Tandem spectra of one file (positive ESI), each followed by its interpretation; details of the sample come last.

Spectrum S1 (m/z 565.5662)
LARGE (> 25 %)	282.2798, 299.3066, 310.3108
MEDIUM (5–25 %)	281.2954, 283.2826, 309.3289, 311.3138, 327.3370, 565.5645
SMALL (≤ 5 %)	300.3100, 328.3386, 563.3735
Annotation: Likely formula C36H72N2O2 ([M+H]+, ion C36H73N2O2+). Class: Fatty Acyls. Elutes at 13.0 min.
Peaks: 565.5645 = C36H73N2O2+ (precursor) | 327.3370 = C20H43N2O+ | 310.3108 = C20H40NO+ | 299.3066 = C18H39N2O+ | 282.2798 = C18H36NO+ | 281.2954 = C18H37N2+
Structure candidates for C36H72N2O2 [M+H]+, most likely first: N-[2-(hexadecanoylamino)ethyl]octadecanamide, CCCCCCCCCCCCCCCCCC(=O)NCCNC(=O)CCCCCCCCCCCCCCC, p=0.53 | not listed, p=0.47

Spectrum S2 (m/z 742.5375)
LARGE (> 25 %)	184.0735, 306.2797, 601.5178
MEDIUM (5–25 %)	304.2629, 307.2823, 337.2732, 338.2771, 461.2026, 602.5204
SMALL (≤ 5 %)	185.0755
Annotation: Ion formula C41H77NO8P+; adduct and structure open. Class: Glycerophospholipids. Elutes at 9.4 min.
Peaks: 601.5178 = C39H69O4+ | 337.2732 = C21H37O3+ | 306.2797 = C20H36NO+ | 304.2629 = C20H34NO+ | 184.0735 = C5H15NO4P+

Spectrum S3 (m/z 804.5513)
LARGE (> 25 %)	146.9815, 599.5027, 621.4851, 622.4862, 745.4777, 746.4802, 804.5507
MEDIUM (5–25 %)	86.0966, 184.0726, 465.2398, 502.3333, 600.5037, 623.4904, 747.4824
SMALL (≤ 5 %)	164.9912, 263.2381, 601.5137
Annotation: Ion formula C44H80NNaO8P+; adduct and structure open. Class: Glycerophospholipids. Elutes at 9.4 min.
Peaks: 804.5507 = C44H80NNaO8P+ (precursor) | 745.4777 = C41H71NaO8P+ | 263.2381 = C18H31O+ | 146.9815 = C2H5NaO4P+ | 86.0966 = C5H12N+

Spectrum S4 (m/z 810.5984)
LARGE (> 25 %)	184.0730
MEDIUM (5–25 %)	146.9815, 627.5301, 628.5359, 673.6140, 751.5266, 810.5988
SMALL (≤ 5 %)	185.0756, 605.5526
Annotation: Ion formula C44H86NNaO8P+; adduct and structure open. Class: Glycerophospholipids. Elutes at 10.1 min.
Peaks: 810.5988 = C44H86NNaO8P+ (precursor) | 751.5266 = C41H77NaO8P+ | 627.5301 = C39H72NaO4+ | 146.9815 = C2H5NaO4P+

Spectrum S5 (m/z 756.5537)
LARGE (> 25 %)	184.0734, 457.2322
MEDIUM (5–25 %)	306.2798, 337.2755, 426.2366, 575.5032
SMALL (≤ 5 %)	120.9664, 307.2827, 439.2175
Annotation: Lipid: PC 34:3 (C42H78NO8P, [M+H]+). Elutes at 10.0 min.
Peaks: 575.5032 = C37H67O4+ | 306.2798 = C20H36NO+ | 184.0734 = C5H15NO4P+

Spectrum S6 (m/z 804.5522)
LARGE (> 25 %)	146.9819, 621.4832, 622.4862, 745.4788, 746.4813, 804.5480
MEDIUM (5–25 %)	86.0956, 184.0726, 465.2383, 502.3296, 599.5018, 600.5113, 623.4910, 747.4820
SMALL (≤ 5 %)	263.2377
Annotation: Ion formula C44H80NNaO8P+; adduct and structure open. Elutes at 9.3 min.
Peaks: 804.5480 = C44H80NNaO8P+ (precursor) | 745.4788 = C41H71NaO8P+ | 502.3296 = C26H49NO6P+ | 263.2377 = C18H31O+ | 146.9819 = C2H5NaO4P+ | 86.0956 = C5H12N+

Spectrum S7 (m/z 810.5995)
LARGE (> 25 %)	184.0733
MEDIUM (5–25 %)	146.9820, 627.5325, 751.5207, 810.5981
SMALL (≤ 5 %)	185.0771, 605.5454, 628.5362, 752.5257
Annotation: Ion formula C44H86NNaO8P+; adduct and structure open. Class: Glycerophospholipids. Elutes at 9.6 min.
Peaks: 810.5981 = C44H86NNaO8P+ (precursor) | 146.9820 = C2H5NaO4P+

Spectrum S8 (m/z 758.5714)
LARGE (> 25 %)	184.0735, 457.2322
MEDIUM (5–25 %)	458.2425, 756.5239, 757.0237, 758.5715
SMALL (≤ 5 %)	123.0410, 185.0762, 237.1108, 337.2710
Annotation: [M+H]+ of PC 34:2, C42H80NO8P (rule-based lipid annotation). Elutes at 11.3 min.
Peaks: 758.5715 = C42H81NO8P+ (precursor) | 184.0735 = C5H15NO4P+

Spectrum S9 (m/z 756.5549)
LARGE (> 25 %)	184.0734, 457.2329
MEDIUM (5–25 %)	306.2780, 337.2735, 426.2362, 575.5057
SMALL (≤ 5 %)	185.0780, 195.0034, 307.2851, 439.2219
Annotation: [M+H]+ of PC 34:3, C42H78NO8P (rule-based lipid annotation). Elutes at 10.0 min.
Peaks: 575.5057 = C37H67O4+ | 337.2735 = C21H37O3+ | 306.2780 = C20H36NO+ | 184.0734 = C5H15NO4P+

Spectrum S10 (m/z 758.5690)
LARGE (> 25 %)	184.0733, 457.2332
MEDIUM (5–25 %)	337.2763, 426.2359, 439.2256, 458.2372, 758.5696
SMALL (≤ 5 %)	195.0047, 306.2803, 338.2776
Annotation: [M+H]+ of PC 34:2, C42H80NO8P (rule-based lipid annotation). Elutes at 10.7 min.
Peaks: 758.5696 = C42H81NO8P+ (precursor) | 306.2803 = C20H36NO+ | 195.0047 = C5H8O6P+ | 184.0733 = C5H15NO4P+

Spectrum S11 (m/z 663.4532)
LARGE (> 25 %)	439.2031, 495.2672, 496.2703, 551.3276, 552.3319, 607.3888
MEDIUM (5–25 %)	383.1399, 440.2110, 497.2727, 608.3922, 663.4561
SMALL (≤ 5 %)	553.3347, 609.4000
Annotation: Level 2: Tris(2,4-di-tert-butylphenyl)phosphate | C42H63O4P | [M+H]+ | O(c1ccc(C(C)(C)C)cc1C(C)(C)C)P(=O)(Oc1ccc(C(C)(C)C)cc1C(C)(C)C)Oc1ccc(C(C)(C)C)cc1C(C)(C)C. Elutes at 11.9 min.
Peaks: 663.4561 = C42H64O4P+ (precursor) | 607.3888 = C38H56O4P+ | 551.3276 = C34H48O4P+ | 495.2672 = C30H40O4P+ | 439.2031 = C26H32O4P+ | 383.1399 = C22H24O4P+

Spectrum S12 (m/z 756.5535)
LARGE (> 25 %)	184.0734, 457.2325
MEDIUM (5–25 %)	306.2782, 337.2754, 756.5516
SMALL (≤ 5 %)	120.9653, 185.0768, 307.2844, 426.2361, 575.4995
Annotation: PC 34:3, C42H78NO8P, [M+H]+; phosphatidylcholine by its class-specific fragments. Elutes at 9.9 min.
Peaks: 756.5516 = C42H79NO8P+ (precursor) | 337.2754 = C21H37O3+ | 306.2782 = C20H36NO+ | 184.0734 = C5H15NO4P+

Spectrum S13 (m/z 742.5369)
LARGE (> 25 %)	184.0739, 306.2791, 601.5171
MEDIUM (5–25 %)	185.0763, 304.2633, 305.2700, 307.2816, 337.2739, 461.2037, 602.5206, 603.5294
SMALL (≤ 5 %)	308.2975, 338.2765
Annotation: Ion formula C41H77NO8P+; adduct and structure open. Class: Glycerophospholipids. Elutes at 9.3 min.
Peaks: 601.5171 = C39H69O4+ | 337.2739 = C21H37O3+ | 306.2791 = C20H36NO+ | 305.2700 = C17H37O4+ | 304.2633 = C20H34NO+ | 184.0739 = C5H15NO4P+

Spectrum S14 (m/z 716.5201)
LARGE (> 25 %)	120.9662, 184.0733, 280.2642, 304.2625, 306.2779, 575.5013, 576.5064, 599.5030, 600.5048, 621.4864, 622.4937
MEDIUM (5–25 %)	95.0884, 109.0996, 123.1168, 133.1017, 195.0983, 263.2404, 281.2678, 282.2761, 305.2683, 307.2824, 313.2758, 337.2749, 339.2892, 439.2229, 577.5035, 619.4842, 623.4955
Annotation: Ion formula C39H75NO8P+; adduct and structure open. Class: Glycerophospholipids. Elutes at 9.6 min.
Peaks: 621.4864 = C34H70O7P+ | 619.4842 = C38H68O4P+ | 575.5013 = C37H67O4+ | 339.2892 = C21H39O3+ | 337.2749 = C21H37O3+ | 306.2779 = C20H36NO+ | 304.2625 = C20H34NO+ | 280.2642 = C18H34NO+ | 184.0733 = C5H15NO4P+ | 133.1017 = C10H13+ | 123.1168 = C9H15+

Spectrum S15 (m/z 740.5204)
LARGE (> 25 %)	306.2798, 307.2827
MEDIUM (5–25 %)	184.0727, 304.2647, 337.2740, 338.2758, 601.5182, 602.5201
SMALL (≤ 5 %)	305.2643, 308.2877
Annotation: [M+H]+ of C41H74NO8P: LNAPE 18:2/N-18:2, CCCCCC=CCC=CCCCCCCCC(=O)NCCOP(=O)(O)OCC(O)COC(=O)CCCCCCCC=CCC=CCCCCC, or an isomer much like it. Class: Glycerophospholipids. Elutes at 9.4 min.
Peaks: 601.5182 = C39H69O4+ | 337.2740 = C21H37O3+ | 306.2798 = C20H36NO+ | 304.2647 = C20H34NO+ | 184.0727 = C5H15NO4P+
Structure candidates for C41H74NO8P [M+H]+, most likely first: LNAPE 18:2/N-18:2, CCCCCC=CCC=CCCCCCCCC(=O)NCCOP(=O)(O)OCC(O)COC(=O)CCCCCCCC=CCC=CCCCCC, p=0.38 | not listed, p=0.62

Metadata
Source given for the study: food metagenome
MS platform: maXis
Preparation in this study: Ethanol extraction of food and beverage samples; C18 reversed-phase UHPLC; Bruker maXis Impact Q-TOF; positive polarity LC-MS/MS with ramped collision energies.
Extract: ethanol
Material: food and beverage
Method: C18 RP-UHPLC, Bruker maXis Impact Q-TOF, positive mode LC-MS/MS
Title: Global Foodomics dataset 3500
